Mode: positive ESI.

{"spectrum_id": "F1", "precursor_mz": 280.1182, "z": "1+", "peaks": [[123.045,0.02],[149.024,0.02],[151.040,0.03],[166.051,0.07,"C8H8NO3+"],[178.051,1.00,"C9H8NO3+"],[179.054,0.10],[192.066,0.46,"C10H10NO3+ (loss of C4H8O2)"],[193.070,0.05],[234.114,0.31,"C13H16NO3+ (loss of CH2O2)"],[235.118,0.04]]}
Call: Ion C14H18NO5+, likely [M+H]+ of C14H17NO5; structure open. It comes off at 3.6 min.
Ranked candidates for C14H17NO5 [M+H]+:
22% CC(C)CC(C(=O)O)N1Cc2c(O)cc(O)cc2C1=O (in silico)
78% none of these

{"spectrum_id": "F2", "precursor_mz": 218.0813, "z": "1+", "peaks": [[115.056,0.02],[132.046,0.03],[143.072,0.02],[144.082,0.17,"C10H10N+ (loss of C2H2O3)"],[145.066,0.04],[154.067,0.04],[155.067,0.03],[157.055,0.04],[158.059,0.03],[170.060,0.03],[172.077,1.00,"C11H10NO+ (loss of CH2O2)"],[173.080,0.15],[200.071,0.10,"C12H10NO2+ (loss of H2O)"],[201.074,0.03],[218.080,0.03,"C12H12NO3+ precursor"]]}
Call: Ion C12H12NO3+, likely [M+H]+ of C12H11NO3; structure open. It comes off at 3.2 min.

{"spectrum_id": "F3", "precursor_mz": 542.3206, "z": "1+", "peaks": [[104.109,0.26],[146.982,0.24,"C2H5NaO4P+"],[337.272,0.15,"C19H38NaO3+"],[338.274,0.06],[439.218,0.03],[483.247,1.00,"C23H41NaO7P+ (loss of C3H9N)"],[484.248,0.22],[485.256,0.05],[542.321,0.08,"C26H50NNaO7P+ precursor"]]}
Call: Ion C26H50NNaO7P+, likely [M+Na]+ of C26H50NO7P; structure open. It comes off at 5.8 min.

{"spectrum_id": "F4", "precursor_mz": 243.0877, "z": "1+", "peaks": [[102.091,0.02],[130.064,0.06],[145.077,0.18,"C9H9N2+ (loss of C3H2N2O2)"],[157.066,0.07],[170.072,0.19,"C10H8N3+ (loss of C2H3NO2)"],[171.073,0.03],[172.087,0.97,"C10H10N3+ (loss of C2HNO2)"],[173.091,0.10],[182.068,0.02],[190.098,0.07],[198.066,0.58,"C11H8N3O+ (loss of CH3NO)"],[199.070,0.09],[200.082,0.15,"C11H10N3O+ (loss of HNCO)"],[216.077,1.00,"C11H10N3O2+ (loss of HCN)"],[217.077,0.21],[218.088,0.05],[225.080,0.04],[243.087,0.71,"C12H11N4O2+ precursor"]]}
Call: [M+H]+, C12H10N4O2, Cc1cc2nc3nc(O)nc(O)c3nc2cc1C, lumichrome [level 2]. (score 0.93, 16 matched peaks). It comes off at 3.3 min.

{"spectrum_id": "F5", "precursor_mz": 518.3220, "z": "1+", "peaks": [[104.108,0.29,"C5H14NO+"],[146.983,0.20,"C2H5NaO4P+"],[176.993,0.02],[184.071,0.05],[216.977,0.02],[313.273,0.27,"C19H37O3+"],[314.278,0.03],[415.221,0.03],[459.247,1.00,"C21H41NaO7P+ (loss of C3H9N)"],[460.252,0.21],[461.262,0.03],[518.320,0.08,"C24H50NNaO7P+ precursor"]]}
Call: Lipid LPC 16:0 (C24H50NO7P, [M+Na]+); chains and positions are not fixed. It comes off at 6.0 min.

{"spectrum_id": "F6", "precursor_mz": 258.0762, "z": "1+", "peaks": [[102.093,0.03],[108.047,0.02],[120.046,0.04],[121.029,0.03,"C7H5O2+"],[122.037,0.03],[123.045,0.11,"C7H7O2+"],[137.024,0.11,"C7H5O3+"],[141.070,0.03,"C11H9+"],[148.040,0.09,"C8H6NO2+"],[149.025,0.05,"C8H5O3+"],[150.032,0.04],[151.038,0.02],[164.036,0.06,"C8H6NO3+ (loss of C6H6O)"],[170.060,0.04,"C11H8NO+ (loss of C3H4O3)"],[172.080,0.02],[184.076,0.06,"C12H10NO+ (loss of C2H2O3)"],[185.060,0.04,"C12H9O2+ (loss of C2H3NO2)"],[188.071,0.04,"C11H10NO2+ (loss of C3H2O2)"],[198.057,0.02,"C12H8NO2+ (loss of C2H4O2)"],[212.072,0.15,"C13H10NO2+ (loss of CH2O2)"],[213.056,0.28,"C13H9O3+ (loss of CH3NO)"],[214.056,0.05],[215.060,0.12,"C12H9NO3+•"],[216.066,0.05],[230.081,0.19,"C13H12NO3+ (loss of CO)"],[240.066,0.46,"C14H10NO3+ (loss of H2O)"],[241.067,0.07],[258.076,1.00,"C14H12NO4+ precursor"]]}
Call: Ion C14H12NO4+, likely [M+H]+ of C14H11NO4; structure open. It comes off at 3.2 min.
Ranked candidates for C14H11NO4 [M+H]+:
15% Clitocybin A, O=C1c2cc(O)cc(O)c2CN1c1ccc(O)cc1
85% none of these

{"spectrum_id": "F7", "precursor_mz": 213.0664, "z": "1+", "peaks": [[130.066,0.05,"C9H8N+ (loss of C3HNO2)"],[158.061,0.06,"C10H8NO+ (loss of C2HNO)"],[185.071,1.00,"C11H9N2O+ (loss of CO)"],[186.055,0.21,"C11H8NO2+ (loss of HCN)"],[187.058,0.03],[187.079,0.02],[213.066,0.83,"C12H9N2O2+ precursor"]]}
Call: C12H8N2O2, seen as [M+H]+. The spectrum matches 2-Amino-3H-phenoxazin-3-one, Nc1cc2nc3ccccc3oc-2cc1=O (MSI level 2). Stereochemistry is not determined. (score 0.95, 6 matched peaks). It comes off at 3.9 min.

{"spectrum_id": "F8", "precursor_mz": 291.1949, "z": "1+", "peaks": [[95.052,0.41],[107.050,0.32,"C7H7O+"],[109.066,0.21,"C7H9O+"],[121.065,0.13,"C8H9O+"],[123.049,0.13],[125.099,0.16],[131.085,0.19,"C10H11+"],[133.100,0.22],[137.061,0.20,"C8H9O2+"],[141.093,0.14],[147.081,0.19,"C10H11O+"],[147.118,0.25,"C11H15+"],[149.098,0.30],[163.113,0.19,"C11H15O+"],[165.090,0.26,"C10H13O2+"],[165.128,0.15,"C11H17O+"],[167.071,0.19,"C9H11O3+"],[175.113,0.33,"C12H15O+"],[177.094,0.19],[191.106,0.15,"C12H15O2+"],[193.123,0.36,"C12H17O2+ (loss of C6H10O)"],[202.107,0.15],[203.111,0.19],[209.124,0.13],[216.119,0.14],[245.189,1.00,"C17H25O+ (loss of CH2O2)"],[246.195,0.25],[291.195,0.13,"C18H27O3+ precursor"]]}
Call: Ion formula C18H27O3+; adduct and structure open. It comes off at 5.5 min.

{"spectrum_id": "F9", "precursor_mz": 309.2055, "z": "1+", "peaks": [[95.050,0.19,"C6H7O+"],[99.083,0.28],[105.074,0.13],[107.050,0.28,"C7H7O+"],[119.086,0.19,"C9H11+"],[123.046,0.13],[126.026,0.18],[127.034,0.15],[131.086,0.25,"C10H11+"],[135.080,0.15,"C9H11O+"],[141.090,0.27,"C8H13O2+"],[147.119,0.23],[149.100,0.19],[151.112,0.52,"C10H15O+"],[152.116,0.15],[157.102,0.23,"C12H13+"],[165.130,0.19],[175.112,0.43,"C12H15O+"],[177.091,0.36,"C11H13O2+"],[179.109,0.33],[182.108,0.12],[185.098,0.42],[193.123,1.00,"C12H17O2+"],[194.126,0.21],[209.132,0.13,"C16H17+"],[229.090,0.18],[245.192,0.48,"C17H25O+ (loss of CH2O2 + H2O)"],[291.200,0.29]]}
Call: Ion formula C18H29O4+; adduct and structure open. It comes off at 5.6 min.

{"spectrum_id": "F10", "precursor_mz": 311.2214, "z": "1+", "peaks": [[95.053,0.16],[105.073,0.43],[107.051,0.48],[107.087,0.15],[111.044,0.14,"C6H7O2+"],[111.082,0.21],[117.071,0.19],[121.066,0.18,"C8H9O+"],[131.050,0.20,"C9H7O+"],[131.088,0.50],[133.102,1.00,"C10H13+"],[134.104,0.15],[135.118,0.40,"C10H15+"],[145.065,0.28,"C10H9O+"],[145.101,0.24],[151.112,0.14,"C10H15O+"],[159.084,0.22],[159.117,0.90,"C12H15+"],[161.097,0.53,"C11H13O+"],[163.113,0.36,"C11H15O+"],[173.133,0.22],[175.112,0.56],[177.129,0.36,"C12H17O+"],[187.114,0.22],[201.128,0.58],[229.194,0.13],[257.190,0.24,"C18H25O+ (loss of 3 H2O)"],[275.202,0.75,"C18H27O2+ (loss of 2 H2O)"]]}
Call: Ion formula C18H31O4+; adduct and structure open. It comes off at 5.1 min.

{"spectrum_id": "F11", "precursor_mz": 454.2919, "z": "1+", "peaks": [[95.093,0.02],[98.987,0.03],[121.103,0.03],[123.109,0.03],[124.015,0.03],[133.108,0.02],[155.013,0.07],[162.125,0.03],[173.019,0.04],[180.043,0.03],[184.093,0.02],[188.063,0.02],[216.042,0.03],[216.069,0.03],[239.116,0.02],[239.249,0.03],[257.246,0.03],[282.276,0.19],[283.281,0.04],[313.273,1.00,"C19H37O3+"],[314.272,0.23,"C18H36NO3+"],[315.276,0.04],[316.295,0.02],[335.188,0.03],[352.257,0.03],[393.244,0.03],[451.228,0.09],[452.246,0.07]]}
Call: lysophosphatidylethanolamine; LPE 16:0; C21H44NO7P; [M+H]+. It comes off at 6.0 min.

{"spectrum_id": "F12", "precursor_mz": 266.1028, "z": "1+", "peaks": [[107.050,0.04],[116.069,0.02],[123.045,0.05,"C7H7O2+"],[128.025,0.02],[129.022,0.02],[131.090,0.03],[137.060,0.02],[143.056,0.02],[144.103,0.02],[148.042,0.02],[151.035,0.03],[152.037,0.02],[155.088,0.02],[164.033,0.07],[165.039,0.03],[165.069,0.02],[166.052,0.37],[167.057,0.03],[174.148,0.02],[177.017,0.02],[178.052,0.31,"C9H8NO3+ (loss of C4H8O2)"],[179.057,0.04],[186.024,0.02],[203.060,0.02],[209.105,0.03],[220.097,1.00,"C12H14NO3+ (loss of CH2O2)"],[221.101,0.20],[245.149,0.03]]}
Call: Ion C13H16NO5+, likely [M+H]+ of C13H15NO5; structure open. It comes off at 3.1 min.
Ranked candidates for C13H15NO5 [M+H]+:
13% CC(C)C(C(=O)O)N1Cc2c(O)cc(O)cc2C1=O (in silico)
5% Meyeroguilline A, O=C(O)CCCCN1Cc2c(O)cc(O)cc2C1=O
4% CCCC(C(=O)O)N1Cc2c(O)cc(O)cc2C1=O (in silico)
78% none of these

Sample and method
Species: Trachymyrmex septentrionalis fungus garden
Mass spectrometer: maXis
Material: fungus garden
Extract: dichloromethane:methanol 2:1
Method: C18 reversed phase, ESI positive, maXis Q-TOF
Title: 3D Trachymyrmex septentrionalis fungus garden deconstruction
